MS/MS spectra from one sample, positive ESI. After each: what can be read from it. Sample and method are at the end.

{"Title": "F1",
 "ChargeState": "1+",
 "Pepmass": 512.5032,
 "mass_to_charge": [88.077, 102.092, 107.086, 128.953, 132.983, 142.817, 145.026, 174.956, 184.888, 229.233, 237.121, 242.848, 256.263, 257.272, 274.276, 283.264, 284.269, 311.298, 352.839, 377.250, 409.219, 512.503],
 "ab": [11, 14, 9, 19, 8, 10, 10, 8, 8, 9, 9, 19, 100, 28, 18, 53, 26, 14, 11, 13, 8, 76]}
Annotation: Composition C32H66NO3+; not identified further. Observed at 6.7 min.
Peaks: 512.503: C32H66NO3+ precursor; 283.264: C18H35O2+; 256.263: C16H34NO+; 107.086: C8H11+; 102.092: C5H12NO+

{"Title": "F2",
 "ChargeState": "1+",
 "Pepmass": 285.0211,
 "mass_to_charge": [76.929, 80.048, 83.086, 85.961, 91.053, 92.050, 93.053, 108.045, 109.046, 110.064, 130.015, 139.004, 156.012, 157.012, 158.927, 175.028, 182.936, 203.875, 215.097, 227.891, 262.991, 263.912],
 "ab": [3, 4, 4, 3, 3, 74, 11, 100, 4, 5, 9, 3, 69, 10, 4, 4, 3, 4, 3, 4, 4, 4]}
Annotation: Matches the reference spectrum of Sulfachloropyridazine. Formula C10H9ClN4O2S, ion [M+H]+, structure Nc1ccc(S(=O)(=O)Nc2ccc(Cl)nn2)cc1. Observed at 2.9 min.
Peaks: 156.012: C6H6NO2S+; 108.045: C6H6NO+; 92.050: C6H6N+

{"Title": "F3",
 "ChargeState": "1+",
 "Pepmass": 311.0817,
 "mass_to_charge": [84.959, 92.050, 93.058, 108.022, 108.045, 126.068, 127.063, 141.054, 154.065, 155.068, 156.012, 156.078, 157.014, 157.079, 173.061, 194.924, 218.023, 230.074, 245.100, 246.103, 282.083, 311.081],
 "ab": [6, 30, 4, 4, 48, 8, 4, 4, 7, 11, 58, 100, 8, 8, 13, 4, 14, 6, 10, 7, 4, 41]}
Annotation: Level 3: C12H14N4O4S | [M+H]+ | Sulfadimethoxine or isomer | COc1cc(NS(=O)(=O)c2ccc(N)cc2)nc(OC)n1 Could also be Sulfadoxine (COc1ncnc(NS(=O)(=O)c2ccc(N)cc2)c1OC). Observed at 3.4 min.
Peaks: 311.081: C12H15N4O4S+ precursor; 218.023: C6H8N3O4S+ (loss of C6H7N); 156.078: C6H10N3O2+; 156.012: C6H6NO2S+; 141.054: C7H9O3+; 108.045: C6H6NO+; 92.050: C6H6N+

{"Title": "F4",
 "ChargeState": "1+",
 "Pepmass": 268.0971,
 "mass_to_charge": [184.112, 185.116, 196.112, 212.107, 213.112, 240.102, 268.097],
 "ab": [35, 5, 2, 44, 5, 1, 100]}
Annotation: Composition C16H14NO3+; not identified further. Likely class: Coumarins and derivatives. Observed at 5.3 min.
Peaks: 268.097: C16H14NO3+ precursor; 212.107: C14H14NO+ (loss of C2O2); 196.112: C14H14N+ (loss of C2O3); 184.112: C13H14N+ (loss of C3O3)

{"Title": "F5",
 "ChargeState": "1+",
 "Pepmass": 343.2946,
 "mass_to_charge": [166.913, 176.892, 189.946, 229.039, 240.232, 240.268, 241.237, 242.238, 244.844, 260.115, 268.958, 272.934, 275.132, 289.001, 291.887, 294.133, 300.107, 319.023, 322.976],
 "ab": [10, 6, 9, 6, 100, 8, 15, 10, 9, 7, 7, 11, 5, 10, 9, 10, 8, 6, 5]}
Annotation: Composition C19H39N2O3+; not identified further. Likely class: Carboxylic acids and derivatives. Observed at 4.5 min.
Peaks: 240.268: C16H34N+; 240.232: C15H30NO+

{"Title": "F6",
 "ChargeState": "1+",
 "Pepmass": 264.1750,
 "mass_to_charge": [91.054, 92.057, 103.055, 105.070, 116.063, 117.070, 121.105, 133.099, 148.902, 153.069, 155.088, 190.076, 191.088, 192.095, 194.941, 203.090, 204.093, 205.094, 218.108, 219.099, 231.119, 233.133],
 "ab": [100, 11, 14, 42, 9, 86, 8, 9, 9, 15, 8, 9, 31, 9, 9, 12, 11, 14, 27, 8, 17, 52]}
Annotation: Composition C19H22N+; not identified further. Likely class: Dibenzocycloheptenes. Observed at 3.7 min.
Peaks: 233.133: C18H17+ (loss of CH5N); 218.108: C17H14+•; 204.093: C16H12+•; 153.069: C12H9+; 117.070: C9H9+; 105.070: C8H9+; 91.054: C7H7+

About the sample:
Instrument: maXis
Run type: pooled QC
Method: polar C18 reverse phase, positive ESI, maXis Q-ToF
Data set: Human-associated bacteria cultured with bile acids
